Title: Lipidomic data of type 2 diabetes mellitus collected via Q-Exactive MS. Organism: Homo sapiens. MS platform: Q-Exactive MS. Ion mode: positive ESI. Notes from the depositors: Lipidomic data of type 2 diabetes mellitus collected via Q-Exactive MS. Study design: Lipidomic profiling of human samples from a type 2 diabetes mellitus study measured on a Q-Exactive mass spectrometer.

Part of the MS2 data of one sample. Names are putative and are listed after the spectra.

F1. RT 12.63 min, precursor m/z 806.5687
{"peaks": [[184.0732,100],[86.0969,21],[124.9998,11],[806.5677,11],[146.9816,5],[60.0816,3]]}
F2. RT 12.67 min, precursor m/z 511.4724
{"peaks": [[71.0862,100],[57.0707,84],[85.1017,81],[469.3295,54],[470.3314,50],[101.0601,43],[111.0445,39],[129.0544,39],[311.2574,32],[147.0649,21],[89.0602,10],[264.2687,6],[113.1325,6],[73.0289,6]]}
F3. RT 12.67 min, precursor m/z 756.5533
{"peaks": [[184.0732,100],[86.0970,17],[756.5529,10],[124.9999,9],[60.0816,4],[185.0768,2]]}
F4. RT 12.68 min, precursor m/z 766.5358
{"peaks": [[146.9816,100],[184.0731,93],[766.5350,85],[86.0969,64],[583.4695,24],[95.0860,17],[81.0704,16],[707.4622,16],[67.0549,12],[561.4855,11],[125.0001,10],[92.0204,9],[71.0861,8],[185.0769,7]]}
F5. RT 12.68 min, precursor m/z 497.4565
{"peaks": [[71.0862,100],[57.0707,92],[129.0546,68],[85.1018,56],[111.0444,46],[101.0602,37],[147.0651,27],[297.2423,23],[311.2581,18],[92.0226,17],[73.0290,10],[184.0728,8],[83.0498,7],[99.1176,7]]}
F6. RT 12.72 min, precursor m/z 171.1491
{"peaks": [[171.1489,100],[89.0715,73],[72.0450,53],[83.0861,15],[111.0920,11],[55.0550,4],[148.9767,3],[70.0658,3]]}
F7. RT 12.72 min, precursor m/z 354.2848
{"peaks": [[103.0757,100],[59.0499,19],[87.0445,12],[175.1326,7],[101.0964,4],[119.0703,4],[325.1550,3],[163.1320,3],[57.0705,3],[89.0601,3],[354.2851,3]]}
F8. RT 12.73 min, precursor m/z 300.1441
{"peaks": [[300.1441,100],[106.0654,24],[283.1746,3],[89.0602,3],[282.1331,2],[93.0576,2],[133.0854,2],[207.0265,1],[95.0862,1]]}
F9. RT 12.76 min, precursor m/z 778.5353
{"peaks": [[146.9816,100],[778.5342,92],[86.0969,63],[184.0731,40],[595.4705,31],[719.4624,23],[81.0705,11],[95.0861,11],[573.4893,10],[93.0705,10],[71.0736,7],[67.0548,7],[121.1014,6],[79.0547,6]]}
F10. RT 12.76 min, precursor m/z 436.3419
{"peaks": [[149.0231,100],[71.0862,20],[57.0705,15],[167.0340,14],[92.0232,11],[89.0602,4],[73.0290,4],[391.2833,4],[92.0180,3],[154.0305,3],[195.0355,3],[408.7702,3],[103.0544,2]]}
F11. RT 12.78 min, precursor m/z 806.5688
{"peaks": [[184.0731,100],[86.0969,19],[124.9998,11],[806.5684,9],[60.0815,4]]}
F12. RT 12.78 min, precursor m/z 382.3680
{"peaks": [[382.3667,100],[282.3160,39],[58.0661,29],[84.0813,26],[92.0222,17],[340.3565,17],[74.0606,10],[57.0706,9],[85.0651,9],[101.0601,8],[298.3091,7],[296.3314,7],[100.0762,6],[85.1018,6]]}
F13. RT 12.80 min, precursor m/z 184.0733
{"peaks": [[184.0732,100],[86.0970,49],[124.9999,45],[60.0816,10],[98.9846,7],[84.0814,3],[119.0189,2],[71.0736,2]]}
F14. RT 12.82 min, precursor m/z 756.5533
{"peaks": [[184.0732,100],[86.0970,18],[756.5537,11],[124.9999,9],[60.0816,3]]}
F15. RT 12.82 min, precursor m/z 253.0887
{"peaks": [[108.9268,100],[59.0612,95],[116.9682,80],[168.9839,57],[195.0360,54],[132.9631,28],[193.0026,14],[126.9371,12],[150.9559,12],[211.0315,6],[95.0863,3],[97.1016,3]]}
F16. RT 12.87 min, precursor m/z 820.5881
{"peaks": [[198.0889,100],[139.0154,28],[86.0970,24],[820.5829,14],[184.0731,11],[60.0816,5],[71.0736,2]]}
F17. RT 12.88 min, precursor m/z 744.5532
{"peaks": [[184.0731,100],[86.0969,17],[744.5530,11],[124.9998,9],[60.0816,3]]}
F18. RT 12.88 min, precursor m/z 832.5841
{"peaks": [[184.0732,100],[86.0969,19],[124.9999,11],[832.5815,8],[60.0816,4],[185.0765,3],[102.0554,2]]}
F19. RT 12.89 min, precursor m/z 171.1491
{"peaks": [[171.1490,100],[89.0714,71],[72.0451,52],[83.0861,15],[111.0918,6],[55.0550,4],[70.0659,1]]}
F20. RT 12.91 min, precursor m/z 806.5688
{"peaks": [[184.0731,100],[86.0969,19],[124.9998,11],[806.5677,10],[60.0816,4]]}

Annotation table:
F1 (806.5687): [M+H]+ of PC 38:6, C46H80NO8P.
Annotated peaks: 86.0969 = C5H12N+; 124.9998 = C2H6O4P+; 184.0732 = C5H15NO4P+; 806.5677 = C46H81NO8P+ precursor
F2 (511.4724): Ion formula C32H63O4+; adduct and structure open. Likely class: Fatty Acyls.
Annotated peaks: 57.0707 = C4H9+; 71.0862 = C5H11+; 73.0289 = C3H5O2+; 85.1017 = C6H13+; 101.0601 = C5H9O2+; 111.0445 = C6H7O2+; 113.1325 = C8H17+; 129.0544 = C6H9O3+; 147.0649 = C6H11O4+
F3 (756.5533): PC 34:3, C42H78NO8P, [M+H]+; phosphatidylcholine by its class-specific fragments. Sum composition; the individual chains are not resolved.
Annotated peaks: 86.0970 = C5H12N+; 124.9999 = C2H6O4P+; 184.0732 = C5H15NO4P+; 756.5529 = C42H79NO8P+ precursor
F4 (766.5358): Ion formula C41H78NNaO8P+; adduct and structure open. Likely class: Glycerophospholipids.
Annotated peaks: 67.0549 = C5H7+; 71.0861 = C5H11+; 81.0704 = C6H9+; 86.0969 = C5H12N+; 95.0860 = C7H11+; 146.9816 = C2H5NaO4P+; 561.4855 = C34H66NaO4+; 707.4622 = C38H69NaO8P+ (loss of C3H9N); 766.5350 = C41H78NNaO8P+ precursor
F5 (497.4565): Ion formula C31H61O4+; adduct and structure open. Likely class: Fatty Acyls.
Annotated peaks: 57.0707 = C4H9+; 71.0862 = C5H11+; 73.0290 = C3H5O2+; 83.0498 = C5H7O+; 85.1018 = C6H13+; 99.1176 = C7H15+; 101.0602 = C5H9O2+; 111.0444 = C6H7O2+; 129.0546 = C6H9O3+; 147.0651 = C6H11O4+; 297.2423 = C18H33O3+; 311.2581 = C19H35O3+
F6 (171.1491): Ion C9H19N2O+, likely [M+H]+ of C9H18N2O; structure open.
Annotated peaks: 55.0550 = C4H7+; 72.0450 = C3H6NO+ (loss of C6H13N); 83.0861 = C6H11+ (loss of C3H8N2O); 89.0715 = C3H9N2O+ (loss of C6H10); 111.0920 = C6H11N2+ (loss of C3H8O); 171.1489 = C9H19N2O+ precursor
Chance of each structure for C9H18N2O [M+H]+: 3-Cyclohexyl-1,1-dimethylurea, CN(C)C(=O)NC1CCCCC1, p=0.28; other, p=0.72
F7 (354.2848): Ion C17H40NO6+, likely [M+NH4]+ of C17H36O6; structure open. Likely class: Organooxygen compounds.
Annotated peaks: 59.0499 = C3H7O+; 87.0445 = C4H7O2+; 103.0757 = C5H11O2+; 175.1326 = C9H19O3+; 354.2851 = C17H40NO6+ precursor
Chance of each structure for C17H36O6 [M+NH4]+: CCCCOCCOCCOCOCCOCCOCCCC, p=0.42; other, p=0.58
F8 (300.1441): Formula only (level 4): C14H21NO6, [M+H]+.
Annotated peaks: 89.0602 = C4H9O2+; 95.0862 = C7H11+; 106.0654 = C7H8N+; 133.0854 = C6H13O3+; 300.1441 = C14H22NO6+ precursor
F9 (778.5353): Ion C42H78NNaO8P+, likely [M+Na]+ of C42H78NO8P; structure open. Likely class: Glycerophospholipids.
Annotated peaks: 67.0548 = C5H7+; 79.0547 = C6H7+; 81.0705 = C6H9+; 86.0969 = C5H12N+; 93.0705 = C7H9+; 95.0861 = C7H11+; 121.1014 = C9H13+; 146.9816 = C2H5NaO4P+; 573.4893 = C37H65O4+; 719.4624 = C39H69NaO8P+ (loss of C3H9N); 778.5342 = C42H78NNaO8P+ precursor
F10 (436.3419): Ion C26H46NO4+, likely [M+NH4]+ of C26H42O4; structure open. Likely class: Benzene and substituted derivatives.
Annotated peaks: 57.0705 = C4H9+; 71.0862 = C5H11+; 73.0290 = C3H5O2+; 149.0231 = C8H5O3+; 167.0340 = C8H7O4+
Chance of each structure for C26H42O4 [M+NH4]+: Dinonyl phthalate, CCCCCCCCCOC(=O)c1ccccc1C(=O)OCCCCCCCCC, p=0.11; Octyl decyl phthalate, CCCCCCCCCCOC(=O)c1ccccc1C(=O)OCCCCCCCC, p=0.05; 1-O-heptyl 2-O-undecyl benzene-1,2-dicarboxylate, CCCCCCCCCCCOC(=O)c1ccccc1C(=O)OCCCCCCC, p=0.04; bis(2-ethylheptyl) benzene-1,2-dicarboxylate, CCCCCC(CC)COC(=O)c1ccccc1C(=O)OCC(CC)CCCCC, p=0.03; other, p=0.77
F11 (806.5688): Lipid: PC 38:6 (C46H80NO8P, [M+H]+).
Annotated peaks: 86.0969 = C5H12N+; 124.9998 = C2H6O4P+; 184.0731 = C5H15NO4P+; 806.5684 = C46H81NO8P+ precursor
F12 (382.3680): Ion formula C24H48NO2+; adduct and structure open.
Annotated peaks: 57.0706 = C4H9+; 58.0661 = C3H8N+; 74.0606 = C3H8NO+; 84.0813 = C5H10N+; 85.0651 = C5H9O+; 85.1018 = C6H13+; 100.0762 = C5H10NO+; 101.0601 = C5H9O2+; 282.3160 = C19H40N+; 296.3314 = C20H42N+ (loss of C4H6O2); 382.3667 = C24H48NO2+ precursor
F13 (184.0733): Ion formula C5H15NO4P+; adduct and structure open. May be an in-source fragment.
Annotated peaks: 60.0816 = C3H10N+; 84.0814 = C5H10N+ (loss of H5O4P); 86.0970 = C5H12N+ (loss of H3PO4); 98.9846 = H4O4P+ (loss of C5H11N); 124.9999 = C2H6O4P+ (loss of C3H9N); 184.0732 = C5H15NO4P+ precursor
F14 (756.5533): PC 34:3, C42H78NO8P, [M+H]+; phosphatidylcholine by its class-specific fragments.
Annotated peaks: 86.0970 = C5H12N+; 124.9999 = C2H6O4P+; 184.0732 = C5H15NO4P+; 756.5537 = C42H79NO8P+ precursor
F15 (253.0887): No annotation.
F16 (820.5881): Tentative composition C47H83NO8P+.
Annotated peaks: 60.0816 = C3H10N+; 86.0970 = C5H12N+; 139.0154 = C3H8O4P+; 184.0731 = C5H15NO4P+; 198.0889 = C6H17NO4P+; 820.5829 = C47H83NO8P+ precursor
F17 (744.5532): Ion formula C41H79NO8P+; adduct and structure open. Likely class: Glycerophospholipids.
Annotated peaks: 86.0969 = C5H12N+; 124.9998 = C2H6O4P+; 184.0731 = C5H15NO4P+; 744.5530 = C41H79NO8P+ precursor
F18 (832.5841): Lipid: PC 40:7 (C48H82NO8P, [M+H]+). Only the total of carbons and double bonds is known.
Annotated peaks: 86.0969 = C5H12N+; 124.9999 = C2H6O4P+; 184.0732 = C5H15NO4P+; 832.5815 = C48H83NO8P+ precursor
F19 (171.1491): Ion C9H19N2O+, likely [M+H]+ of C9H18N2O; structure open.
Annotated peaks: 55.0550 = C4H7+; 72.0451 = C3H6NO+ (loss of C6H13N); 83.0861 = C6H11+ (loss of C3H8N2O); 89.0714 = C3H9N2O+ (loss of C6H10); 111.0918 = C6H11N2+ (loss of C3H8O); 171.1490 = C9H19N2O+ precursor
Chance of each structure for C9H18N2O [M+H]+: 3-Cyclohexyl-1,1-dimethylurea, CN(C)C(=O)NC1CCCCC1, p=0.28; other, p=0.72
F20 (806.5688): phosphatidylcholine; PC 38:6; C46H80NO8P; [M+H]+.
Annotated peaks: 86.0969 = C5H12N+; 124.9998 = C2H6O4P+; 184.0731 = C5H15NO4P+; 806.5677 = C46H81NO8P+ precursor
